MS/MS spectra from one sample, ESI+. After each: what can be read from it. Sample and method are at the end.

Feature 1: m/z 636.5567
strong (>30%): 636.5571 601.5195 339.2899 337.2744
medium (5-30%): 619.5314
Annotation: Fragments: 619.5314 C39H71O5+, 601.5195 C39H69O4+, 339.2899 C21H39O3+, 337.2744 C21H37O3+. [M+NH4]+ of DG 18:1_18:2, C39H70O5 (rule-based lipid annotation). It comes off at 464 s.

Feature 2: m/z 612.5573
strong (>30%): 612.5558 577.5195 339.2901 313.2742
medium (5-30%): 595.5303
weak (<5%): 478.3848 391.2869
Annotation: Fragment formulas: 595.5303 C37H71O5+, 577.5195 C37H69O4+, 339.2901 C21H39O3+, 313.2742 C19H37O3+. Lipid: DG 16:0_18:1 (C37H70O5, [M+NH4]+). It comes off at 482 s.

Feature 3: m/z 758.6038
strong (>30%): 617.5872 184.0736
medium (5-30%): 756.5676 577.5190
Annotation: Main product ions: 617.5872 C41H77O3+, 184.0736 C5H15NO4P+. Ion formula C43H85NO7P+; adduct and structure open. It comes off at 483 s.

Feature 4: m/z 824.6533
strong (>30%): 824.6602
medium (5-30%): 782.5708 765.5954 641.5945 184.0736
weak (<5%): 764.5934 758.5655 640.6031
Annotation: ether phosphatidylcholine; PC O-40:4; C48H90NO7P; [M+H]+. It comes off at 483 s.

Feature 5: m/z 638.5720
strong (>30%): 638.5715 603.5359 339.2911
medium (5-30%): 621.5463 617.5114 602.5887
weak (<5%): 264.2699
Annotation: Fragments: 603.5359 C39H71O4+, 339.2911 C21H39O3+. Fragments are those of a diacylglycerol. Mass fits DG 18:1_18:1, C39H72O5, as [M+NH4]+. It comes off at 485 s.

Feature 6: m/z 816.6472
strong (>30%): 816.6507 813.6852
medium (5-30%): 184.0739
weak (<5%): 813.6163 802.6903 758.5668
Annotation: Fragments: 758.5668 C42H81NO8P+, 184.0739 C5H15NO4P+. Lipid: PC 38:1 (C46H90NO8P, [M+H]+). Sum composition; the individual chains are not resolved. It comes off at 486 s.

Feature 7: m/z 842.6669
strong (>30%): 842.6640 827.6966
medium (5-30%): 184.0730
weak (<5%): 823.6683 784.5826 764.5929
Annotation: Fragments: 784.5826 C44H83NO8P+, 184.0730 C5H15NO4P+. Level 3: PC 40:2 | C48H92NO8P | [M+H]+. It comes off at 488 s.

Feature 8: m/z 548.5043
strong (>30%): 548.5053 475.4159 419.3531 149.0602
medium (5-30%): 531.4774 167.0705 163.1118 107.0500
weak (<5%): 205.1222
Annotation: Fragment formulas: 531.4774 C35H63O3+, 475.4159 C31H55O3+, 419.3531 C27H47O3+, 167.0705 C9H11O3+, 149.0602 C9H9O2+, 107.0500 C7H7O+. Ion formula C35H66NO3+; adduct and structure open. It comes off at 492 s.

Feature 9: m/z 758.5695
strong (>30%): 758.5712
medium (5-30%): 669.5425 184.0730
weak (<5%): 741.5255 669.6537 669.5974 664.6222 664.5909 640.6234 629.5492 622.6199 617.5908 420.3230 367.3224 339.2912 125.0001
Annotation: Main product ions: 669.5425 C36H78O8P+, 629.5492 C41H73O4+, 420.3230 C22H47NO4P+, 367.3224 C23H43O3+, 339.2912 C21H39O3+, 184.0730 C5H15NO4P+. phosphatidylcholine; PC 34:2; C42H80NO8P; [M+H]+. Only the total of carbons and double bonds is known. It comes off at 496 s.

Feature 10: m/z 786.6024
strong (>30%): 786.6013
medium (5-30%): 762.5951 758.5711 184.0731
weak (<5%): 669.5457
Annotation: Assigned ions: 758.5711 C42H81NO8P+, 184.0731 C5H15NO4P+. Level 3: PC 36:2 | C44H84NO8P | [M+H]+. It comes off at 496 s.

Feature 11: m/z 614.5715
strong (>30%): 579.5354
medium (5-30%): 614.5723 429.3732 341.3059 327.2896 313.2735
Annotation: Assigned ions: 579.5354 C37H71O4+, 341.3059 C21H41O3+, 327.2896 C20H39O3+. Best ion formula, uncertain: C37H76NO5+. It comes off at 508 s.

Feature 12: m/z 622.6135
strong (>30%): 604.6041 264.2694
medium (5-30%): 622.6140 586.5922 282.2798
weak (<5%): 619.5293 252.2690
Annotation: Main product ions: 604.6041 C40H78NO2+, 586.5922 C40H76NO+, 282.2798 C18H36NO+, 264.2694 C18H34N+. [M+H]+ of Cer 18:1;O2/22:0, C40H79NO3 (rule-based lipid annotation). It comes off at 510 s.

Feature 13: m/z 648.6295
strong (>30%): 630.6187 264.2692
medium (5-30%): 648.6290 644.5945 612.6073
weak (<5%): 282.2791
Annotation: Assigned ions: 630.6187 C42H80NO2+, 612.6073 C42H78NO+, 282.2791 C18H36NO+, 264.2692 C18H34N+. Fragments are those of a ceramide. Mass fits Cer 18:1;O2/24:1, C42H81NO3, as [M+H]+. It comes off at 510 s.

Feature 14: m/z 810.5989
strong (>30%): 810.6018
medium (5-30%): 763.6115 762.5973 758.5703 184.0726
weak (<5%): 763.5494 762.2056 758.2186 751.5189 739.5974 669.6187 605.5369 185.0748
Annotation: Fragments: 758.5703 C42H81NO8P+, 669.6187 C45H81O3+, 184.0726 C5H15NO4P+. Lipid: PC 38:4 (C46H84NO8P, [M+H]+). It comes off at 519 s.

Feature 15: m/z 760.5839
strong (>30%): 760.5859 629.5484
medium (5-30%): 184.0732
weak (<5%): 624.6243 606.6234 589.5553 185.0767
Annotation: Assigned ions: 629.5484 C41H73O4+, 184.0732 C5H15NO4P+. [M+H]+ of PC 34:1, C42H82NO8P (rule-based lipid annotation). It comes off at 521 s.

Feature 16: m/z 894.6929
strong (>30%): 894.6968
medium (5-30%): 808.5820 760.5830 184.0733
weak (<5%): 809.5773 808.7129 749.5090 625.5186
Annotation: Peaks explained: 808.5820 C46H83NO8P+, 760.5830 C42H83NO8P+, 184.0733 C5H15NO4P+. PC 44:4, C52H96NO8P, [M+H]+; phosphatidylcholine by its class-specific fragments. It comes off at 522 s.

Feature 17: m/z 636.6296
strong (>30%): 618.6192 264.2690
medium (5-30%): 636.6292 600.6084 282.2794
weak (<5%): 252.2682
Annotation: Assigned ions: 618.6192 C41H80NO2+, 600.6084 C41H78NO+, 264.2690 C18H34N+. Lipid: Cer 18:1;O2/23:0 (C41H81NO3, [M+H]+). It comes off at 523 s.

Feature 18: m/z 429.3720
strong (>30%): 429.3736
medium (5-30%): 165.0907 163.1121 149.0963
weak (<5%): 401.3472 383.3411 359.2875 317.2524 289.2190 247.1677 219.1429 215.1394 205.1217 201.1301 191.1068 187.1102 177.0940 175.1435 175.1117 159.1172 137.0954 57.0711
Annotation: Fragment formulas: 165.0907 C10H13O2+, 163.1121 C11H15O+, 149.0963 C10H13O+. Ion formula C29H49O2+; adduct and structure open. It comes off at 528 s.
Ranked candidates for C29H48O2 [M+H]+: Cc1c(C)c2c(c(C)c1O)CCC(C)(C=CCC(C)CCCC(C)CCCC(C)C)O2 0.26; other 0.74

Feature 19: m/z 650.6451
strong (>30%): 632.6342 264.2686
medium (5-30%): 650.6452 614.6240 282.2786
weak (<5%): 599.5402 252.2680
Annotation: Fragment formulas: 632.6342 C42H82NO2+, 614.6240 C42H80NO+, 282.2786 C18H36NO+, 264.2686 C18H34N+. Cer 18:1;O2/24:0, C42H83NO3, [M+H]+; ceramide by its class-specific fragments. It comes off at 534 s.

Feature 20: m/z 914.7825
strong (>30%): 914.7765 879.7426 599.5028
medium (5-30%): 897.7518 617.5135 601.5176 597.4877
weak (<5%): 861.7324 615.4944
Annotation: Main product ions: 879.7426 C57H99O6+, 601.5176 C39H69O4+, 599.5028 C39H67O4+, 597.4877 C39H65O4+. C57H104NO7+; most likely C57H100O7 as [M+NH4]+. No structure assigned. It comes off at 545 s.

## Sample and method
Source: Mus musculus
Study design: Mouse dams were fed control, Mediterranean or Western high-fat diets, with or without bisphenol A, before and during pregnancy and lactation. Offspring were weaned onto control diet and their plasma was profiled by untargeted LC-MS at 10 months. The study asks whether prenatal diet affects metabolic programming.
Treatment: maternal control diet plus BPA
Material: plasma
Time: 10 months
Title: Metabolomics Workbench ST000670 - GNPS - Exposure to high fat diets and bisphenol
